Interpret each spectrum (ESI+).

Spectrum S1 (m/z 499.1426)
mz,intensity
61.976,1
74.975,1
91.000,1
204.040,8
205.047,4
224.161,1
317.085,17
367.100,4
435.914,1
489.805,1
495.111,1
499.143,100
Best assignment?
Ion C20H28NaO13+, likely [M+Na]+ of C20H28O13; structure open. Estimated probability 0.97. RT 1.0 min.
Peak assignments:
204.040: C9H9NaO4+•
205.047: C9H10NaO4+
317.085: C11H18NaO9+
367.100: C15H20NaO9+
499.143: C20H28NaO13+ precursor

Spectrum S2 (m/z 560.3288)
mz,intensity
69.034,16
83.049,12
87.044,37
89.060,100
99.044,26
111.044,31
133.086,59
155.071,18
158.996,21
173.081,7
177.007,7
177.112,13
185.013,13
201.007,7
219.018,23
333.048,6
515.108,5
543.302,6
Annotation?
Ion C24H50NO13+, likely [M+NH4]+ of C24H46O13; structure open. Estimated probability 0.93. RT 1.1 min.
Peak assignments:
69.034: C4H5O+
83.049: C5H7O+
87.044: C4H7O2+
89.060: C4H9O2+
99.044: C5H7O2+
111.044: C6H7O2+
133.086: C6H13O3+
155.071: C8H11O3+
173.081: C8H13O4+
177.112: C8H17O4+
543.302: C24H47O13+ (NH3 lost)

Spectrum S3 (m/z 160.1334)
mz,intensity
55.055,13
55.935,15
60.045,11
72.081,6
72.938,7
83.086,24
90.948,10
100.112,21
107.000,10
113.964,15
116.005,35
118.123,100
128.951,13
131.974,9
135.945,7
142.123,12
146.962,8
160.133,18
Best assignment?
Composition C8H18NO2+; not identified further. Estimated probability 0.99. RT 1.1 min.
Peak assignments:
55.055: C4H7+
60.045: C2H6NO+
72.081: C4H10N+ (C4H8O2 lost)
83.086: C6H11+ (C2H7NO2 lost)
100.112: C6H14N+ (C2H4O2 lost)
118.123: C6H16NO+ (C2H2O lost)
142.123: C8H16NO+ (H2O lost)
160.133: C8H18NO2+ precursor

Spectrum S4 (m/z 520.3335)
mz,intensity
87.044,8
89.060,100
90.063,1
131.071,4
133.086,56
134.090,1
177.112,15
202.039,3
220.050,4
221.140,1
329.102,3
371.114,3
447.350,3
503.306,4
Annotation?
[M+NH4]+, C22H46O12, OCCOCCOCCOCCOCCOCCOCCOCCOCCOCCOCCO, undecaethylene glycol [level 2]. (Organic oxygen compounds > Organooxygen compounds). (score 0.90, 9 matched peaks). RT 1.1 min.
Peak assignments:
87.044: C4H7O2+
89.060: C4H9O2+ from *CCOCCO
131.071: C6H11O3+
133.086: C6H13O3+ from *CCOCCOCCO
177.112: C8H17O4+ from *CCOCCOCCOCCO
503.306: C22H47O12+ (NH3 lost)

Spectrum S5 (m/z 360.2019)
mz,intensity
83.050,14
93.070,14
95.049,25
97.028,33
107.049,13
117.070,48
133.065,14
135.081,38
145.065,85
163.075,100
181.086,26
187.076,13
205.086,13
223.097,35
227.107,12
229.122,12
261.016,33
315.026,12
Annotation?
Ion C17H30NO7+, likely [M+NH4]+ of C17H26O7; structure open. Likely class: Prenol lipids. Estimated probability 0.97. RT 1.1 min.
Peak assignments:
83.050: C5H7O+
93.070: C7H9+
95.049: C6H7O+
97.028: C5H5O2+
107.049: C7H7O+
117.070: C9H9+
133.065: C9H9O+
135.081: C9H11O+
145.065: C10H9O+
163.075: C10H11O2+
181.086: C10H13O3+
187.076: C12H11O2+
227.107: C15H15O2+
229.122: C15H17O2+

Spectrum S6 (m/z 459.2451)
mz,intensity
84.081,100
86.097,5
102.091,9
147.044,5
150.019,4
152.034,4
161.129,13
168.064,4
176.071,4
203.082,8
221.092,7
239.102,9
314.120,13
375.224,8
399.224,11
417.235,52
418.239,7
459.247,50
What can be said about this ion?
Composition C20H35N4O8+; not identified further. Likely class: Fatty Acyls. Estimated probability 0.99. RT 1.1 min.
Peak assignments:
84.081: C5H10N+
86.097: C5H12N+
102.091: C5H12NO+
147.044: C9H7O2+
152.034: C7H6NO3+
161.129: C7H17N2O2+
203.082: C11H11N2O2+
221.092: C11H13N2O3+
239.102: C11H15N2O4+
375.224: C16H31N4O6+ (C4H4O2 lost)
399.224: C18H31N4O6+ (C2H4O2 lost)
417.235: C18H33N4O7+ (C2H2O lost)
459.247: C20H35N4O8+ precursor

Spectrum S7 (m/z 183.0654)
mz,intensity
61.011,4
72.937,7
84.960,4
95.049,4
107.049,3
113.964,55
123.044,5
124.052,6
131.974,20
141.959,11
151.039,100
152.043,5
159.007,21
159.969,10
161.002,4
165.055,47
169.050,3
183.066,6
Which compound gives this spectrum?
Ion C9H11O4+, likely [M+H]+ of C9H10O4; structure open. Estimated probability 0.92. RT 1.1 min.
Peak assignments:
95.049: C6H7O+ (C3H4O3 lost)
123.044: C7H7O2+ (C2H4O2 lost)
151.039: C8H7O3+ (CH4O lost)
165.055: C9H9O3+ (H2O lost)
183.066: C9H11O4+ precursor

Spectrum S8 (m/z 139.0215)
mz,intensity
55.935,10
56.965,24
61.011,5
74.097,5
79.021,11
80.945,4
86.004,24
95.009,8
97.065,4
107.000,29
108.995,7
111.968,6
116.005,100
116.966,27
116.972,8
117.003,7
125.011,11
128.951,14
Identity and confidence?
Unknown. RT 1.1 min.

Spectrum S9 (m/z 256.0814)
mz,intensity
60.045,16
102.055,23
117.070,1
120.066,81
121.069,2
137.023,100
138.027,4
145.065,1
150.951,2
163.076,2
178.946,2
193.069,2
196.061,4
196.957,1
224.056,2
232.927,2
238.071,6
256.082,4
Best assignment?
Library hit: methyl 2-[(2,3-dihydroxybenzoyl)amino]-3-hydroxypropanoate; C11H13NO6; [M+H]+; COC(=O)C(CO)N=C(O)c1cccc(O)c1O. Compound class: Benzene and substituted derivatives. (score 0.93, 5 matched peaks). RT 1.2 min.
Peak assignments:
60.045: C2H6NO+
102.055: C4H8NO2+
120.066: C4H10NO3+
137.023: C7H5O3+
238.071: C11H12NO5+ (H2O lost)
256.082: C11H14NO6+ precursor

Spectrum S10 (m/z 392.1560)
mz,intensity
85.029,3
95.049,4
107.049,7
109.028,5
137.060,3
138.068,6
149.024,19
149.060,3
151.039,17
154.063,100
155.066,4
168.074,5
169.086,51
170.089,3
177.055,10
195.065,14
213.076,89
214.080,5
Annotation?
[M+NH4]+ of C16H22O10. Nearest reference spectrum 1-O-(3,4,5-Trimethoxybenzoyl)-b-D-glucopyranoside, COc1cc(C(=O)OC2OC(CO)C(O)C(O)C2O)cc(OC)c1OC; the fit is partial, so an isomer is as likely. Belongs to Tannins. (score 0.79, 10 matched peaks). RT 1.2 min.
Peak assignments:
85.029: C4H5O2+
137.060: C8H9O2+
154.063: C8H10O3+•
169.086: C9H13O3+
195.065: C10H11O4+
213.076: C10H13O5+

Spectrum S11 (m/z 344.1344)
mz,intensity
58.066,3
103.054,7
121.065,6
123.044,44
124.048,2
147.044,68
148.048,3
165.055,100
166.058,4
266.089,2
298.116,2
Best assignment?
Ion C15H22NO8+, likely [M+NH4]+ of C15H18O8; structure open. Likely class: Organooxygen compounds. Estimated probability 0.95. RT 1.2 min.
Structure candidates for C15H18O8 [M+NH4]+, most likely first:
O=C(O)C=Cc1ccc(OC2OC(CO)C(O)C(O)C2O)cc1 (0.30)
Coumaroyl Hexoside, O=C(C=Cc1ccc(O)cc1)OC1OC(CO)C(O)C(O)C1O (0.08)
O=C(O)C=Cc1ccccc1OC1OC(CO)C(O)C(O)C1O (0.05)
other (0.57)
Peak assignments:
103.054: C8H7+
121.065: C8H9O+
123.044: C7H7O2+
147.044: C9H7O2+
165.055: C9H9O3+

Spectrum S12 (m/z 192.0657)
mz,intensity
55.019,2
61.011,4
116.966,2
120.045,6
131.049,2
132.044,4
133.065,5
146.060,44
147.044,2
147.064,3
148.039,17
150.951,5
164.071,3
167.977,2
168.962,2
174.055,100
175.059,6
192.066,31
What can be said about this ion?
Ion C10H10NO3+, likely [M+H]+ of C10H9NO3; structure open. Estimated probability 0.72. RT 1.2 min.
Peak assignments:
120.045: C7H6NO+ (C3H4O2 lost)
133.065: C9H9O+ (CHNO2 lost)
146.060: C9H8NO+ (CH2O2 lost)
148.039: C8H6NO2+ (C2H4O lost)
174.055: C10H8NO2+ (H2O lost)
192.066: C10H10NO3+ precursor

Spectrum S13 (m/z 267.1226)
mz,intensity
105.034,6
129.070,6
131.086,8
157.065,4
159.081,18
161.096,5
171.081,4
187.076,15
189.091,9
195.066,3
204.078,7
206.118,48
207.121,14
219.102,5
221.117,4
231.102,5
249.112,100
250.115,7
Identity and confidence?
Ion C14H19O5+, likely [M+H]+ of C14H18O5; structure open. Estimated probability 0.92. RT 1.2 min.
Peak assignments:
105.034: C7H5O+
129.070: C10H9+
131.086: C10H11+
159.081: C11H11O+
161.096: C11H13O+
187.076: C12H11O2+ (C2H8O3 lost)
189.091: C12H13O2+ (C2H6O3 lost)
219.102: C13H15O3+ (CH4O2 lost)
231.102: C14H15O3+ (2 H2O lost)
249.112: C14H17O4+ (H2O lost)

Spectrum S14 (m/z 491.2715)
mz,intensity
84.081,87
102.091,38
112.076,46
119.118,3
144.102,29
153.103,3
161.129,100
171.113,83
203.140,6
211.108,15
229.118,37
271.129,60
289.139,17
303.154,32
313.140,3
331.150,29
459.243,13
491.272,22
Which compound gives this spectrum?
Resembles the [M+H]+ spectrum of arthrobactin (CC(=O)N(O)CCCCCNC(=O)CC(O)(CC(=O)NCCCCCN(O)C(C)=O)C(=O)O, m/z 477.2555); the precursor differs by +CH2. So [M+H]+ of C21H38N4O9. Most simply one more CH2 (methylated form or homolog), position undetermined. The link is tentative. RT 1.2 min.
Peak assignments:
84.081: C5H10N+
102.091: C5H12NO+
112.076: C6H10NO+
119.118: C5H15N2O+
144.102: C7H14NO2+
153.103: C8H13N2O+
161.129: C7H17N2O2+
171.113: C8H15N2O2+
203.140: C9H19N2O3+
211.108: C10H15N2O3+
229.118: C10H17N2O4+
271.129: C12H19N2O5+
289.139: C12H21N2O6+
303.154: C13H23N2O6+
313.140: C14H21N2O6+
331.150: C14H23N2O7+
491.272: C21H39N4O9+ precursor

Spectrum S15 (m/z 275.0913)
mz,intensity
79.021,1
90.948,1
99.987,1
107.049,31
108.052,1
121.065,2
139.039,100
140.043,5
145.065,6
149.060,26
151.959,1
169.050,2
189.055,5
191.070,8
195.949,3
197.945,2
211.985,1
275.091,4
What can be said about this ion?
Level 3: C15H14O5 | [M+H]+ | Afzelechin or isomer | Oc1ccc(C2Oc3cc(O)cc(O)c3CC2O)cc1. Compound class: Phenylpropanoids and polyketides > Flavonoids. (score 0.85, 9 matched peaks). RT 1.2 min.
Peak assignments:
107.049: C7H7O+
121.065: C8H9O+
139.039: C7H7O3+
145.065: C10H9O+
149.060: C9H9O2+
169.050: C8H9O4+
191.070: C11H11O3+ (C4H4O2 lost)
275.091: C15H15O5+ precursor

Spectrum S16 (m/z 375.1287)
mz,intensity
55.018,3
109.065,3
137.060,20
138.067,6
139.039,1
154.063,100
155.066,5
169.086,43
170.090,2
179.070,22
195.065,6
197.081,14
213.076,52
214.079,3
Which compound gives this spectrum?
Tentative: 1-O-(3,4,5-Trimethoxybenzoyl)-b-D-glucopyranoside (C16H22O10, [M+H]+), COc1cc(C(=O)OC2OC(CO)C(O)C(O)C2O)cc(OC)c1OC, or a close isomer. Compound class: Tannins. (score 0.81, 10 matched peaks). RT 1.2 min.
Peak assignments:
137.060: C8H9O2+
139.039: C7H7O3+
154.063: C8H10O3+•
169.086: C9H13O3+
195.065: C10H11O4+
213.076: C10H13O5+

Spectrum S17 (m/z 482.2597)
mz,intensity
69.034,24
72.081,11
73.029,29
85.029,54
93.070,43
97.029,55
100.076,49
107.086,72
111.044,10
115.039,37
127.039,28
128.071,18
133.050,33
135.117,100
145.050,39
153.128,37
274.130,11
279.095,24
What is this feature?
Composition C21H40NO11+; not identified further. Likely class: Prenol lipids. Estimated probability 1.00. RT 1.2 min.
Peak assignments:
69.034: C4H5O+
73.029: C3H5O2+
85.029: C4H5O2+
93.070: C7H9+
97.029: C5H5O2+
107.086: C8H11+
111.044: C6H7O2+
115.039: C5H7O3+
127.039: C6H7O3+
133.050: C5H9O4+
135.117: C10H15+
145.050: C6H9O4+
153.128: C10H17O+
274.130: C12H20NO6+

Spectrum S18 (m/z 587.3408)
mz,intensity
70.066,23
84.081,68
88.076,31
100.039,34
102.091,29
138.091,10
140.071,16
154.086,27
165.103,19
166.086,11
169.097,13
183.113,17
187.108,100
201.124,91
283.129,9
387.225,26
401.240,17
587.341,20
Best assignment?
desmethylenylnocardamine, C26H46N6O9, [M+H]+, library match (level 2). SMILES C1(=O)CCC(=O)NCCCCN(O)C(=O)CCC(=O)NCCCCCN(O)C(=O)CCC(=O)NCCCCCN1O. (Phenylpropanoids and polyketides > Macrolactams). RT 1.2 min.
Peak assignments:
70.066: C4H8N+
84.081: C5H10N+
88.076: C4H10NO+
100.039: C4H6NO2+
102.091: C5H12NO+
138.091: C8H12NO+
140.071: C7H10NO2+
154.086: C8H12NO2+
165.103: C9H13N2O+
166.086: C9H12NO2+
169.097: C8H13N2O2+
183.113: C9H15N2O2+
187.108: C8H15N2O3+
201.124: C9H17N2O3+
283.129: C13H19N2O5+
387.225: C17H31N4O6+
401.240: C18H33N4O6+
587.341: C26H47N6O9+ precursor

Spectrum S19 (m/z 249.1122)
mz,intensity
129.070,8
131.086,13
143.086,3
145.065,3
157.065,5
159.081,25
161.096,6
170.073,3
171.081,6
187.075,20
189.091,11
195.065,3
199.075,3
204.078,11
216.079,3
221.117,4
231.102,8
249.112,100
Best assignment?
Composition C14H17O4+; not identified further. Estimated probability 1.00. RT 1.2 min.
Peak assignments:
129.070: C10H9+
131.086: C10H11+
143.086: C11H11+
145.065: C10H9O+
157.065: C11H9O+ (C3H8O3 lost)
159.081: C11H11O+ (C3H6O3 lost)
161.096: C11H13O+ (C3H4O3 lost)
170.073: C12H10O+•
171.081: C12H11O+ (C2H6O3 lost)
187.075: C12H11O2+ (C2H6O2 lost)
189.091: C12H13O2+ (C2H4O2 lost)
195.065: C10H11O4+ (C4H6 lost)
199.075: C13H11O2+ (CH6O2 lost)
204.078: C12H12O3+•
216.079: C13H12O3+•
221.117: C13H17O3+ (CO lost)
231.102: C14H15O3+ (H2O lost)
249.112: C14H17O4+ precursor

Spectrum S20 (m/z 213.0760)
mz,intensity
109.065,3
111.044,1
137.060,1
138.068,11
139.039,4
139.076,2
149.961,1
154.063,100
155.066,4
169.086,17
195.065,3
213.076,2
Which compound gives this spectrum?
C10H12O5, seen as [M+H]+. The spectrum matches 3,4,5-Trimethoxybenzoic acid, COc1cc(C(=O)O)cc(OC)c1OC (MSI level 2). (Benzene and substituted derivatives). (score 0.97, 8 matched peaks) Co-elutes with S16, which gives this ion as a fragment: possibly formed in the source. RT 1.3 min.
Peak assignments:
109.065: C7H9O+
137.060: C8H9O2+ (C2H4O3 lost)
138.068: C8H10O2+•
139.039: C7H7O3+ (C3H6O2 lost)
139.076: C8H11O2+ (C2H2O3 lost)
154.063: C8H10O3+•
169.086: C9H13O3+ (CO2 lost)
195.065: C10H11O4+ (H2O lost)
213.076: C10H13O5+ precursor

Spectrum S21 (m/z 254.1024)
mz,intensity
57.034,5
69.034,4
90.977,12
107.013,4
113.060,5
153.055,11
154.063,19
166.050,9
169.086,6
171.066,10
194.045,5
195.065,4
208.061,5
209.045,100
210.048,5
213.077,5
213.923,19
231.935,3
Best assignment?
Composition C12H16NO5+; not identified further. Another ion of the same compound would help confirm this. Estimated probability 0.97. RT 1.3 min.
Peak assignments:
57.034: C3H5O+
69.034: C4H5O+
113.060: C6H9O2+
153.055: C8H9O3+
154.063: C8H10O3+•
166.050: C8H8NO3+ (C4H8O2 lost)
169.086: C9H13O3+ (C3H3NO2 lost)
171.066: C8H11O4+ (C4H5NO lost)
194.045: C9H8NO4+ (C3H8O lost)
208.061: C10H10NO4+ (C2H6O lost)
209.045: C10H9O5+ (C2H7N lost)
213.077: C10H13O5+ (C2H3N lost)

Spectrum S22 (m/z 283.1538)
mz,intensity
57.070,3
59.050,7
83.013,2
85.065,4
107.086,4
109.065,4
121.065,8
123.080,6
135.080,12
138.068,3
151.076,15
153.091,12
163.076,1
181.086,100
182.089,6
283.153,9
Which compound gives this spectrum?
Composition C15H23O5+; not identified further. Estimated probability 0.99. RT 1.4 min.
Peak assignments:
59.050: C3H7O+
107.086: C8H11+
121.065: C8H9O+
123.080: C8H11O+
135.080: C9H11O+
151.076: C9H11O2+
153.091: C9H13O2+
181.086: C10H13O3+
283.153: C15H23O5+ precursor

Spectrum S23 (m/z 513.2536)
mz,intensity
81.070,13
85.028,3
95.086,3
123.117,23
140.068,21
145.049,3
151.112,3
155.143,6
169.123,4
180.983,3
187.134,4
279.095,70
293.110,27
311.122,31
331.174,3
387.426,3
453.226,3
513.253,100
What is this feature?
Ion C21H38N4NaO9+, likely [M+Na]+ of C21H38N4O9; structure open. Likely class: Fatty Acyls. Estimated probability 0.93. RT 1.4 min.
Structure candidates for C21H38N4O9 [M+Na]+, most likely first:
COC(=O)C(O)(CC(=O)NCCCCCN(O)C(C)=O)CC(=O)NCCCCCN(O)C(C)=O (in silico) (0.18)
other (0.82)
Peak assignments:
81.070: C6H9+
85.028: C4H5O2+
95.086: C7H11+
123.117: C9H15+
140.068: C5H11NNaO2+
151.112: C10H15O+
155.143: C10H19O+
169.123: C10H17O2+
187.134: C10H19O3+
279.095: C11H16N2NaO5+
311.122: C12H20N2NaO6+
513.253: C21H38N4NaO9+ precursor

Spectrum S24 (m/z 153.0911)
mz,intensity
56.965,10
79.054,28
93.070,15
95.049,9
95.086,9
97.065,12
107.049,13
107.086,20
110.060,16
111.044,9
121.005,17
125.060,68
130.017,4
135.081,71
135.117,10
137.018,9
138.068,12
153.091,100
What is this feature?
Ion formula probably C9H13O2+. Possibly formed in the source. Estimated probability 0.84. RT 1.4 min.
Peak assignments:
79.054: C6H7+ (C3H6O2 lost)
93.070: C7H9+ (C2H4O2 lost)
95.049: C6H7O+ (C3H6O lost)
95.086: C7H11+ (C2H2O2 lost)
97.065: C6H9O+ (C3H4O lost)
107.049: C7H7O+ (C2H6O lost)
107.086: C8H11+ (CH2O2 lost)
111.044: C6H7O2+ (C3H6 lost)
125.060: C7H9O2+ (C2H4 lost)
135.081: C9H11O+ (H2O lost)
138.068: C8H10O2+•
153.091: C9H13O2+ precursor

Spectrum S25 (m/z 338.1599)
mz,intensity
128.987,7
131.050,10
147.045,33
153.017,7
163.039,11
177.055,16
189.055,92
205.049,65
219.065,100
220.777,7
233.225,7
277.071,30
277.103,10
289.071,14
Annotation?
Ion C17H24NO6+, likely [M+NH4]+ of C17H20O6; structure open. Estimated probability 0.97. RT 1.4 min.
Peak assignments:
131.050: C9H7O+
147.045: C9H7O2+
153.017: C7H5O4+
163.039: C9H7O3+
177.055: C10H9O3+
189.055: C11H9O3+
205.049: C11H9O4+
219.065: C12H11O4+

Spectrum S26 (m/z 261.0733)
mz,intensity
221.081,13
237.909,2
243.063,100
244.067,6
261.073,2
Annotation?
Ion C12H14NaO5+, likely [M+Na]+ of C12H14O5; structure open. Estimated probability 0.98. RT 1.5 min.
Peak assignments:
221.081: C12H13O4+ (HNaO lost)
243.063: C12H12NaO4+ (H2O lost)
261.073: C12H14NaO5+ precursor

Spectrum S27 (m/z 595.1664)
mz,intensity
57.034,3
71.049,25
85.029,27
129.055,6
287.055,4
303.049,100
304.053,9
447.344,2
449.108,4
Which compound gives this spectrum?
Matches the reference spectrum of Quercetin-3,7-O-alpha-L-dirhamnopyranoside. Formula C27H30O15, ion [M+H]+, structure C1(O)C(C)OC(Oc2cc(O)c3c(=O)c(OC4OC(C)C(O)C(O)C4O)c(-c4ccc(O)c(O)c4)oc3c2)C(O)C1O. Regioisomers cannot be ruled out by MS2. Belongs to Flavonoids. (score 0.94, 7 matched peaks). RT 1.5 min.
Peak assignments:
57.034: C3H5O+
71.049: C4H7O+
85.029: C4H5O2+
129.055: C6H9O3+
287.055: C15H11O6+
303.049: C15H11O7+

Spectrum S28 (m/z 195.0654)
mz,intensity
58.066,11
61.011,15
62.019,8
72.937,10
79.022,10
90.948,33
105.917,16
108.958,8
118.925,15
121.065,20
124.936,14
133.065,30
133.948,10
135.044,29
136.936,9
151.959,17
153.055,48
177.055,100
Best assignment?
Composition C10H11O4+; not identified further. Estimated probability 1.00. RT 1.5 min.
Peak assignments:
121.065: C8H9O+ (C2H2O3 lost)
133.065: C9H9O+ (CH2O3 lost)
135.044: C8H7O2+ (C2H4O2 lost)
153.055: C8H9O3+ (C2H2O lost)
177.055: C10H9O3+ (H2O lost)

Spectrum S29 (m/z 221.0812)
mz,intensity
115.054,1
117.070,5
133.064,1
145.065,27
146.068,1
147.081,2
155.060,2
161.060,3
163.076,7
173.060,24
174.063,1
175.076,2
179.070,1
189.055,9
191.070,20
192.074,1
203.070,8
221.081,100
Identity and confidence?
Composition C12H13O4+; not identified further. Likely class: Tetralins. Estimated probability 1.00. RT 1.6 min.
Peak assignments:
115.054: C9H7+
117.070: C9H9+
145.065: C10H9O+ (C2H4O3 lost)
147.081: C10H11O+ (C2H2O3 lost)
161.060: C10H9O2+ (C2H4O2 lost)
163.076: C10H11O2+ (C2H2O2 lost)
173.060: C11H9O2+ (CH4O2 lost)
175.076: C11H11O2+ (CH2O2 lost)
179.070: C10H11O3+ (C2H2O lost)
189.055: C11H9O3+ (CH4O lost)
191.070: C11H11O3+ (CH2O lost)
203.070: C12H11O3+ (H2O lost)
221.081: C12H13O4+ precursor

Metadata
Instrument: Q-Exactive plus
Material: NIH standard mixture
Run type: standard
Method: MS1 resolution 35K, TOP4
Dose: concentration level 1
Dataset: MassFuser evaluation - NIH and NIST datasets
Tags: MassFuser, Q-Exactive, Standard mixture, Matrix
